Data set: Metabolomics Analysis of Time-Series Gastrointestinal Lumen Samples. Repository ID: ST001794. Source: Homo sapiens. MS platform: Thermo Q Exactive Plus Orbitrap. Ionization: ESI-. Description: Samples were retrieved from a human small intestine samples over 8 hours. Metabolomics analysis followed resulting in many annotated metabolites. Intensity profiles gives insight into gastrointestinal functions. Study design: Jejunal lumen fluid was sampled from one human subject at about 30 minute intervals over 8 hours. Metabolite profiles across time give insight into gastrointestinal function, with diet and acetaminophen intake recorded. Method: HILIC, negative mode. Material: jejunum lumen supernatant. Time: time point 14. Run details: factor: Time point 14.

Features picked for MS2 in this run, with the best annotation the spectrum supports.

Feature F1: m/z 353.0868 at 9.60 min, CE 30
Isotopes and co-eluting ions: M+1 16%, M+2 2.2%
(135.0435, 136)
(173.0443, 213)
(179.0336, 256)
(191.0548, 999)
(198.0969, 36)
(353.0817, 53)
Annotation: [M-H]-, C16H18O9, O=C(C=Cc1ccc(O)c(O)c1)OC1CC(O)(C(=O)O)CC(O)C1O, Chlorogenic Acid [level 2] Ambiguous: Cryptochlorogenic acid (O=C(C=Cc1ccc(O)c(O)c1)OC1C(O)CC(O)(C(=O)O)CC1O) fits too.
Peaks: 353.0817: C16H17O9- (precursor); 191.0548: C7H11O6-; 179.0336: C9H7O4-; 173.0443: C7H9O5-; 135.0435: C8H7O2-

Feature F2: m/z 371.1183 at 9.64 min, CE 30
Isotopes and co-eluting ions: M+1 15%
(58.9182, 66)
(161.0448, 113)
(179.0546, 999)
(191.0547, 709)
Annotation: Composition C13H23O12-; not identified further.
Peaks: 191.0547: C7H11O6-; 179.0546: C6H11O6-; 161.0448: C6H9O5-

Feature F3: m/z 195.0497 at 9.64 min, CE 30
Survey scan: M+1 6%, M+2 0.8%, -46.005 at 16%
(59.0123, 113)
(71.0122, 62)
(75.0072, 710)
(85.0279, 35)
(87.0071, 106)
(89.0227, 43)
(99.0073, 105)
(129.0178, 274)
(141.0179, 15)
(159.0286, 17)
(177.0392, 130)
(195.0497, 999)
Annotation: Level 3: C6H12O7 | [M-H]- | Gluconic acid or isomer | O=C(O)C(O)C(O)C(O)C(O)CO.
Peaks: 195.0497: C6H11O7- (precursor); 177.0392: C6H9O6- (loss of H2O); 159.0286: C6H7O5- (loss of 2 H2O); 129.0178: C5H5O4- (loss of CH6O3); 99.0073: C4H3O3- (loss of C2H8O4); 89.0227: C3H5O3-; 87.0071: C3H3O3-; 85.0279: C4H5O2-; 75.0072: C2H3O3-; 71.0122: C3H3O2-; 59.0123: C2H3O2-

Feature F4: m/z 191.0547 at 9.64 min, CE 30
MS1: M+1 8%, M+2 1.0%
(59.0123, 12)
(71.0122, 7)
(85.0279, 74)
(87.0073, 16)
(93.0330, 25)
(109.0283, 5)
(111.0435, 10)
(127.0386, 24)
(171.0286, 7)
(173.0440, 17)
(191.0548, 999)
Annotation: Neutral formula C7H12O6 ([M-H]-); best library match Quinic acid, SMILES O=C(O)C1(O)CC(O)C(O)C(O)C1. Co-elutes with F1, which gives this ion as a fragment: possibly formed in the source.
Peaks: 191.0548: C7H11O6- (precursor); 173.0440: C7H9O5- (loss of H2O); 127.0386: C6H7O3- (loss of CH2O2 + H2O); 111.0435: C6H7O2- (loss of CH4O4); 109.0283: C6H5O2- (loss of CH6O4); 93.0330: C6H5O- (loss of CH6O5); 87.0073: C3H3O3-; 85.0279: C4H5O2-; 71.0122: C3H3O2-; 59.0123: C2H3O2- acetate or sugar cross-ring ion

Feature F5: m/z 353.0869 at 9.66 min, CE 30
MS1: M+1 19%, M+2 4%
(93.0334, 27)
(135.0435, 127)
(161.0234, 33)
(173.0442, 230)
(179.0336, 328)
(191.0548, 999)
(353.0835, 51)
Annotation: Neutral formula C16H18O9 ([M-H]-); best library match Chlorogenic Acid, SMILES O=C(C=Cc1ccc(O)c(O)c1)OC1CC(O)(C(=O)O)CC(O)C1O. Could also be Cryptochlorogenic acid (O=C(C=Cc1ccc(O)c(O)c1)OC1C(O)CC(O)(C(=O)O)CC1O).
Peaks: 353.0835: C16H17O9- (precursor); 191.0548: C7H11O6-; 179.0336: C9H7O4-; 173.0442: C7H9O5-; 161.0234: C9H5O3-; 135.0435: C8H7O2-

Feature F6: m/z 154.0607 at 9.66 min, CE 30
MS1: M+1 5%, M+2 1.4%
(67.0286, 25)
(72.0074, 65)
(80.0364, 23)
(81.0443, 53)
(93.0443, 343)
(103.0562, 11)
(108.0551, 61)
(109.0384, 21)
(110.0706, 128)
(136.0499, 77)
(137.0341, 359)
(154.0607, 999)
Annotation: Putatively histidine (C6H9N3O2, [M-H]-): NC(Cc1cnc[nH]1)C(=O)O.
Peaks: 154.0607: C6H8N3O2- (precursor); 137.0341: C6H5N2O2- (loss of NH3); 136.0499: C6H6N3O- (loss of H2O); 110.0706: C5H8N3- (loss of CO2); 108.0551: C5H6N3- (loss of CH2O2); 93.0443: C5H5N2- (loss of CH3NO2); 81.0443: C4H5N2- (loss of C2H3NO2); 72.0074: C2H2NO2- (loss of C4H6N2); 67.0286: C3H3N2- (loss of C3H5NO2)

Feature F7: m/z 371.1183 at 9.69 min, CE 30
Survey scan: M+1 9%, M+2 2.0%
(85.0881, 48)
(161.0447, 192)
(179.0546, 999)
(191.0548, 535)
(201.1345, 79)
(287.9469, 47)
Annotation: Composition C13H23O12-; not identified further.
Peaks: 191.0548: C7H11O6-; 179.0546: C6H11O6-; 161.0447: C6H9O5-

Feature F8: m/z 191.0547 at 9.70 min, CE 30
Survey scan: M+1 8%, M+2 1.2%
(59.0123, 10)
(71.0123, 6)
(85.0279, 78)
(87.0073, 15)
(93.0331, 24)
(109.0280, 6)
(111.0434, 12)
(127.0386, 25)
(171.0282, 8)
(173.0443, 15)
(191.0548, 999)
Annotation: Level 2: Quinic acid | C7H12O6 | [M-H]- | O=C(O)C1(O)CC(O)C(O)C(O)C1 Co-elutes with F2, which gives this ion as a fragment: possibly formed in the source.
Peaks: 191.0548: C7H11O6- (precursor); 173.0443: C7H9O5- (loss of H2O); 127.0386: C6H7O3- (loss of CH2O2 + H2O); 111.0434: C6H7O2- (loss of CH4O4); 109.0280: C6H5O2- (loss of CH6O4); 93.0331: C6H5O- (loss of CH6O5); 87.0073: C3H3O3-; 85.0279: C4H5O2-; 71.0123: C3H3O2-; 59.0123: C2H3O2- acetate or sugar cross-ring ion

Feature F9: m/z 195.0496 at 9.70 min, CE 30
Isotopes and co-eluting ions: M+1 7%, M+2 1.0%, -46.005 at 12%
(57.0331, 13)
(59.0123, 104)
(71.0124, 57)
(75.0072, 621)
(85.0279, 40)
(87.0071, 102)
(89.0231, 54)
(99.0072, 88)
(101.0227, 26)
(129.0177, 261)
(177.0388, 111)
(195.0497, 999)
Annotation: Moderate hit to Gluconic acid, O=C(O)C(O)C(O)C(O)C(O)CO; C6H12O7 as [M-H]-. The formula is firmer than the structure.
Peaks: 195.0497: C6H11O7- (precursor); 177.0388: C6H9O6- (loss of H2O); 129.0177: C5H5O4- (loss of CH6O3); 101.0227: C4H5O3- (loss of C2H6O4); 99.0072: C4H3O3- (loss of C2H8O4); 89.0231: C3H5O3-; 87.0071: C3H3O3-; 85.0279: C4H5O2-; 75.0072: C2H3O3-; 71.0124: C3H3O2-; 59.0123: C2H3O2-; 57.0331: C3H5O-

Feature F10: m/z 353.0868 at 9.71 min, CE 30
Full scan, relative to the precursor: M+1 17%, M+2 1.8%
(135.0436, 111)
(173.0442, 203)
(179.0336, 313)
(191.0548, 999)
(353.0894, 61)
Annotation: Level 2: Chlorogenic Acid | C16H18O9 | [M-H]- | O=C(C=Cc1ccc(O)c(O)c1)OC1CC(O)(C(=O)O)CC(O)C1O.
Peaks: 191.0548: C7H11O6- quinate; 179.0336: C9H7O4- caffeate; 173.0442: C7H9O5-; 135.0436: C8H7O2-

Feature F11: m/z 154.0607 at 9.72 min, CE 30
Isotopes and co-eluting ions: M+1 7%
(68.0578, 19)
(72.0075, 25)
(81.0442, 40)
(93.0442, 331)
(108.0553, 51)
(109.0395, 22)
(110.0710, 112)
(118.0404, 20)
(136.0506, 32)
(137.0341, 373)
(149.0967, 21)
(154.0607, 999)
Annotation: C6H9N3O2, seen as [M-H]-. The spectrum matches histidine, NC(Cc1cnc[nH]1)C(=O)O (MSI level 2).
Peaks: 154.0607: C6H8N3O2- (precursor); 137.0341: C6H5N2O2- (loss of NH3); 136.0506: C6H6N3O- (loss of H2O); 110.0710: C5H8N3- (loss of CO2); 109.0395: C5H5N2O- (loss of CH3NO); 108.0553: C5H6N3- (loss of CH2O2); 93.0442: C5H5N2- (loss of CH3NO2); 81.0442: C4H5N2- (loss of C2H3NO2); 72.0075: C2H2NO2- (loss of C4H6N2)

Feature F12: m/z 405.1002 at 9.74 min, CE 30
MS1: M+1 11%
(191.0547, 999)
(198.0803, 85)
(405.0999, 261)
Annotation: Composition C14H22NaO12-; not identified further. This ion alone may not settle the call.
Peaks: 405.0999: C14H22NaO12- (precursor); 191.0547: C7H11O6-

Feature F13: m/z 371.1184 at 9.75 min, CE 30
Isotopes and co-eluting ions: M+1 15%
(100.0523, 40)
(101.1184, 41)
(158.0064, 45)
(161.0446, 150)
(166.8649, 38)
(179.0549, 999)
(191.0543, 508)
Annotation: Composition C13H23O12-; not identified further.
Peaks: 191.0543: C7H11O6-; 179.0549: C6H11O6-; 161.0446: C6H9O5-

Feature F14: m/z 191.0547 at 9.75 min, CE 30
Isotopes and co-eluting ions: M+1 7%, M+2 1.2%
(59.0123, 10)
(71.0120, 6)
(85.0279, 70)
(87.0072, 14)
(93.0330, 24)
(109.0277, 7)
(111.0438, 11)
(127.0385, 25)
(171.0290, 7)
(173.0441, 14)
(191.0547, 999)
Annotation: [M-H]- of Quinic acid (C7H12O6); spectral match. O=C(O)C1(O)CC(O)C(O)C(O)C1 May be an in-source fragment of F10.
Peaks: 191.0547: C7H11O6- (precursor); 173.0441: C7H9O5- (loss of H2O); 127.0385: C6H7O3- (loss of CH2O2 + H2O); 111.0438: C6H7O2- (loss of CH4O4); 109.0277: C6H5O2- (loss of CH6O4); 93.0330: C6H5O- (loss of CH6O5); 87.0072: C3H3O3-; 85.0279: C4H5O2-; 59.0123: C2H3O2- acetate or sugar cross-ring ion

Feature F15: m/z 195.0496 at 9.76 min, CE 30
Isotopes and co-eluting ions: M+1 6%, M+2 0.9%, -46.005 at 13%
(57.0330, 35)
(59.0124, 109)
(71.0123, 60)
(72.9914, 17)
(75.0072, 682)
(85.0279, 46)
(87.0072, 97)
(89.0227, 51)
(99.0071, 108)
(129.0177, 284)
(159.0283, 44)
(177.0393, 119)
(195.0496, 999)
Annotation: Formula C6H12O7, ion [M-H]-. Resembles Gluconic acid (O=C(O)C(O)C(O)C(O)C(O)CO) but not peak for peak; possibly an isomer. No standard was run, so an isomer is possible.
Peaks: 195.0496: C6H11O7- (precursor); 177.0393: C6H9O6- (loss of H2O); 159.0283: C6H7O5- (loss of 2 H2O); 129.0177: C5H5O4- (loss of CH6O3); 99.0071: C4H3O3- (loss of C2H8O4); 89.0227: C3H5O3-; 87.0072: C3H3O3-; 85.0279: C4H5O2-; 75.0072: C2H3O3-; 72.9914: C2HO3-; 71.0123: C3H3O2-; 59.0124: C2H3O2-

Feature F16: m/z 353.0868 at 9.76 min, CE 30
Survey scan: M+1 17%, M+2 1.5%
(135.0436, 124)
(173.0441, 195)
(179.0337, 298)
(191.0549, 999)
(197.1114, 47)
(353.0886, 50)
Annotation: [M-H]-, C16H18O9, O=C(C=Cc1ccc(O)c(O)c1)OC1CC(O)(C(=O)O)CC(O)C1O, Chlorogenic Acid [level 2].
Peaks: 191.0549: C7H11O6- quinate; 179.0337: C9H7O4- caffeate; 173.0441: C7H9O5-; 135.0436: C8H7O2-

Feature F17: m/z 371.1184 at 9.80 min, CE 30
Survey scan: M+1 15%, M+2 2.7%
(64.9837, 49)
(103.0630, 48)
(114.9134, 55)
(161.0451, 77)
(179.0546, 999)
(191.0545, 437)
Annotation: Composition C13H23O12-; not identified further.
Peaks: 191.0545: C7H11O6-; 179.0546: C6H11O6-

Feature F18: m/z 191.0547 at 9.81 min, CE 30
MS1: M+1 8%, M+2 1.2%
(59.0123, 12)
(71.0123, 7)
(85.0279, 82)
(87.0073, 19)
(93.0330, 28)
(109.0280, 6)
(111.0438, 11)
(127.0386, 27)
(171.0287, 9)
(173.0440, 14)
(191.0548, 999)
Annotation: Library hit: Quinic acid; C7H12O6; [M-H]-; C1(O)CC(O)(C(=O)O)CC(O)C1O. Co-elutes with F12, which gives this ion as a fragment: possibly formed in the source.
Peaks: 191.0548: C7H11O6- (precursor); 173.0440: C7H9O5- (loss of H2O); 127.0386: C6H7O3- (loss of CH2O2 + H2O); 111.0438: C6H7O2- (loss of CH4O4); 109.0280: C6H5O2- (loss of CH6O4); 93.0330: C6H5O- (loss of CH6O5); 87.0073: C3H3O3-; 85.0279: C4H5O2-; 71.0123: C3H3O2-; 59.0123: C2H3O2- acetate or sugar cross-ring ion

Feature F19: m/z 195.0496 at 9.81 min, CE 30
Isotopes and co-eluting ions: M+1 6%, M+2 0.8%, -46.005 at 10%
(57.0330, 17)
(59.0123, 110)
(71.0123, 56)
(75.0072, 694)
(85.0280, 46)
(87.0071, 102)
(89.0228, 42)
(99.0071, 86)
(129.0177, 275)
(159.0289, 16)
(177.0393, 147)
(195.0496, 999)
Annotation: Tentative: Gluconic acid (C6H12O7, [M-H]-), O=C(O)C(O)C(O)C(O)C(O)CO, or a close isomer.
Peaks: 195.0496: C6H11O7- (precursor); 177.0393: C6H9O6- (loss of H2O); 159.0289: C6H7O5- (loss of 2 H2O); 129.0177: C5H5O4- (loss of CH6O3); 99.0071: C4H3O3- (loss of C2H8O4); 89.0228: C3H5O3-; 87.0071: C3H3O3-; 85.0280: C4H5O2-; 75.0072: C2H3O3-; 71.0123: C3H3O2-; 59.0123: C2H3O2-; 57.0330: C3H5O-

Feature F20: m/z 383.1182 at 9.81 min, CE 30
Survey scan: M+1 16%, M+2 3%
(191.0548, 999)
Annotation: Composition C14H23O12-; not identified further.
Peaks: 191.0548: C7H11O6-

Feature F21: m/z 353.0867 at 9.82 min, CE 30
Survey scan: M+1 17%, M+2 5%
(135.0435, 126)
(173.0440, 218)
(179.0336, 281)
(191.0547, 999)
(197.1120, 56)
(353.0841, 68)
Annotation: Neutral formula C16H18O9 ([M-H]-); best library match Chlorogenic Acid, SMILES O=C(C=Cc1ccc(O)c(O)c1)OC1CC(O)(C(=O)O)CC(O)C1O. The spectrum does not separate it from Cryptochlorogenic acid (O=C(C=Cc1ccc(O)c(O)c1)OC1C(O)CC(O)(C(=O)O)CC1O).
Peaks: 353.0841: C16H17O9- (precursor); 191.0547: C7H11O6-; 179.0336: C9H7O4-; 173.0440: C7H9O5-; 135.0435: C8H7O2-

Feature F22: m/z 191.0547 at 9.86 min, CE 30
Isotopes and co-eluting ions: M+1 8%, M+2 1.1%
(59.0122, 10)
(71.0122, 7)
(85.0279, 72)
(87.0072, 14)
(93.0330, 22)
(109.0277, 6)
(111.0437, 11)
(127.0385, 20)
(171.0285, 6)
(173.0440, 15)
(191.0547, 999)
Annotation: [M-H]-, C7H12O6, OC1CC(O)(C(=O)O)CC(O)C1O, Quinic acid [level 2] Co-elutes with F17, which gives this ion as a fragment: possibly formed in the source.
Peaks: 191.0547: C7H11O6- (precursor); 173.0440: C7H9O5- (loss of H2O); 127.0385: C6H7O3- (loss of CH2O2 + H2O); 111.0437: C6H7O2- (loss of CH4O4); 109.0277: C6H5O2- (loss of CH6O4); 93.0330: C6H5O- (loss of CH6O5); 87.0072: C3H3O3-; 85.0279: C4H5O2-; 71.0122: C3H3O2-; 59.0122: C2H3O2- acetate or sugar cross-ring ion

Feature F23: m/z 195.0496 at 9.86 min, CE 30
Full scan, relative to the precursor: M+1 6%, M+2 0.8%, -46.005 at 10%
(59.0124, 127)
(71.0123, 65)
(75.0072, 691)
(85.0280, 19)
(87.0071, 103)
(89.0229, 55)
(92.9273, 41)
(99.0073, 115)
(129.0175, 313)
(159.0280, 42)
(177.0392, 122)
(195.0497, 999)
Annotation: C6H12O7, [M-H]-: Gluconic acid or an isomer (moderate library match). O=C(O)C(O)C(O)C(O)C(O)CO.
Peaks: 195.0497: C6H11O7- (precursor); 177.0392: C6H9O6- (loss of H2O); 159.0280: C6H7O5- (loss of 2 H2O); 129.0175: C5H5O4- (loss of CH6O3); 99.0073: C4H3O3- (loss of C2H8O4); 89.0229: C3H5O3-; 87.0071: C3H3O3-; 85.0280: C4H5O2-; 75.0072: C2H3O3-; 71.0123: C3H3O2-; 59.0124: C2H3O2-

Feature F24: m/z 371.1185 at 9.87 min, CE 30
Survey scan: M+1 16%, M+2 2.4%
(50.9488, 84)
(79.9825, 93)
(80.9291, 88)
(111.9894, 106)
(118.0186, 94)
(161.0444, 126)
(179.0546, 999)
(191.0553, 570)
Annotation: Composition C13H23O12-; not identified further.
Peaks: 191.0553: C7H11O6-; 179.0546: C6H11O6-; 161.0444: C6H9O5-

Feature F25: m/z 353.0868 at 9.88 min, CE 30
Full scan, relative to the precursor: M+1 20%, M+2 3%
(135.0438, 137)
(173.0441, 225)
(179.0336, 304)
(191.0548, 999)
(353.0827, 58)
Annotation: [M-H]- of Chlorogenic Acid (C16H18O9); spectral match. O=C(C=Cc1ccc(O)c(O)c1)OC1CC(O)(C(=O)O)CC(O)C1O Could also be Cryptochlorogenic acid (O=C(C=Cc1ccc(O)c(O)c1)OC1C(O)CC(O)(C(=O)O)CC1O).
Peaks: 353.0827: C16H17O9- (precursor); 191.0548: C7H11O6-; 179.0336: C9H7O4-; 173.0441: C7H9O5-; 135.0438: C8H7O2-

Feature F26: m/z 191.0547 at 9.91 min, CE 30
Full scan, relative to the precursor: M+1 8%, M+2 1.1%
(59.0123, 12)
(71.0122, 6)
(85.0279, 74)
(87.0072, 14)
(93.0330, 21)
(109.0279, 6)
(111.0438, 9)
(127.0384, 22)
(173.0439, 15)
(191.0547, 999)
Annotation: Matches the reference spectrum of Quinic acid. Formula C7H12O6, ion [M-H]-, structure O=C(O)C1(O)CC(O)C(O)C(O)C1. May be an in-source fragment of F24.
Peaks: 191.0547: C7H11O6- (precursor); 173.0439: C7H9O5- (loss of H2O); 127.0384: C6H7O3- (loss of CH2O2 + H2O); 111.0438: C6H7O2- (loss of CH4O4); 109.0279: C6H5O2- (loss of CH6O4); 93.0330: C6H5O- (loss of CH6O5); 87.0072: C3H3O3-; 85.0279: C4H5O2-; 71.0122: C3H3O2-; 59.0123: C2H3O2- acetate or sugar cross-ring ion

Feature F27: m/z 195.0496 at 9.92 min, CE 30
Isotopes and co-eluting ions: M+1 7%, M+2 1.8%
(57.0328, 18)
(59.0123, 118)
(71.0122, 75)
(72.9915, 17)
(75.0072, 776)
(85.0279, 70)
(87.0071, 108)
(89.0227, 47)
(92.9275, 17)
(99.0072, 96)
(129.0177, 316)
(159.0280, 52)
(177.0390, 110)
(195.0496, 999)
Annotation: [M-H]- of C6H12O7. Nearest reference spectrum Gluconic acid, O=C(O)C(O)C(O)C(O)C(O)CO; the fit is partial, so an isomer is as likely.
Peaks: 195.0496: C6H11O7- (precursor); 177.0390: C6H9O6- (loss of H2O); 159.0280: C6H7O5- (loss of 2 H2O); 129.0177: C5H5O4- (loss of CH6O3); 99.0072: C4H3O3- (loss of C2H8O4); 89.0227: C3H5O3-; 87.0071: C3H3O3-; 85.0279: C4H5O2-; 75.0072: C2H3O3-; 72.9915: C2HO3-; 71.0122: C3H3O2-; 59.0123: C2H3O2-

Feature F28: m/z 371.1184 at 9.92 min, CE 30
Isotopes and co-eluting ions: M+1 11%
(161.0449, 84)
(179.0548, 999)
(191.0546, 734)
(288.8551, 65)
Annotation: Composition C13H23O12-; not identified further.
Peaks: 191.0546: C7H11O6-; 179.0548: C6H11O6-; 161.0449: C6H9O5-

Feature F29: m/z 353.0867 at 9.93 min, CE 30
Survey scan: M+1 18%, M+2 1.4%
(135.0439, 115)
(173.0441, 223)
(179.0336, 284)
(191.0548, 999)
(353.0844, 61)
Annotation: Composition C16H17O9-; not identified further.
Peaks: 353.0844: C16H17O9- (precursor); 191.0548: C7H11O6-; 179.0336: C9H7O4-; 173.0441: C7H9O5-; 135.0439: C8H7O2-

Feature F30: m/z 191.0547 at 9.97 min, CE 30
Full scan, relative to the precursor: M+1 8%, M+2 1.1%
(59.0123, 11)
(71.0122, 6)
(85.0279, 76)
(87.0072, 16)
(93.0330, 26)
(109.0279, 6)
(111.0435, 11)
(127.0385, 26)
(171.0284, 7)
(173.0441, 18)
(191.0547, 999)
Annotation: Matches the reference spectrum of Quinic acid. Formula C7H12O6, ion [M-H]-, structure O=C(O)C1(O)CC(O)C(O)C(O)C1. Regioisomers cannot be ruled out by MS2. Co-elutes with F28, which gives this ion as a fragment: possibly formed in the source.
Peaks: 191.0547: C7H11O6- (precursor); 173.0441: C7H9O5- (loss of H2O); 127.0385: C6H7O3- (loss of CH2O2 + H2O); 111.0435: C6H7O2- (loss of CH4O4); 109.0279: C6H5O2- (loss of CH6O4); 93.0330: C6H5O- (loss of CH6O5); 87.0072: C3H3O3-; 85.0279: C4H5O2-; 71.0122: C3H3O2-; 59.0123: C2H3O2- acetate or sugar cross-ring ion

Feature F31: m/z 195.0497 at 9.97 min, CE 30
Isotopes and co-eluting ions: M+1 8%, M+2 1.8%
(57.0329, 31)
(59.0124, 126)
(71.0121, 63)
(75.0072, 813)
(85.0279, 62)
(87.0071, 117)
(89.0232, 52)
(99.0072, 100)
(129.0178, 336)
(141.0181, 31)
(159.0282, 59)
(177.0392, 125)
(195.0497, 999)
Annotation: Level 3: C6H12O7 | [M-H]- | Gluconic acid or isomer | O=C(O)C(O)C(O)C(O)C(O)CO.
Peaks: 195.0497: C6H11O7- (precursor); 177.0392: C6H9O6- (loss of H2O); 159.0282: C6H7O5- (loss of 2 H2O); 129.0178: C5H5O4- (loss of CH6O3); 99.0072: C4H3O3- (loss of C2H8O4); 89.0232: C3H5O3-; 87.0071: C3H3O3-; 85.0279: C4H5O2-; 75.0072: C2H3O3-; 71.0121: C3H3O2-; 59.0124: C2H3O2-

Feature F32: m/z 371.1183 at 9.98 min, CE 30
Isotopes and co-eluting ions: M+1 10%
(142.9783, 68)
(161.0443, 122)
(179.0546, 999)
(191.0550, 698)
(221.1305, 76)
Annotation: Composition C13H23O12-; not identified further.
Peaks: 191.0550: C7H11O6-; 179.0546: C6H11O6-; 161.0443: C6H9O5-

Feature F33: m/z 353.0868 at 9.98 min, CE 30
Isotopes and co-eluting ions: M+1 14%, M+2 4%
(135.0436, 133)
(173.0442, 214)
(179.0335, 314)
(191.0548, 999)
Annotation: Chlorogenic Acid, C16H18O9, [M-H]-, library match (level 2). SMILES C1(O)CC(O)(C(=O)O)CC(OC(=O)C=Cc2ccc(O)c(O)c2)C1O The spectrum does not separate it from Cryptochlorogenic acid (O=C(C=Cc1ccc(O)c(O)c1)OC1C(O)CC(O)(C(=O)O)CC1O).
Peaks: 191.0548: C7H11O6-; 179.0335: C9H7O4-; 173.0442: C7H9O5-; 135.0436: C8H7O2-
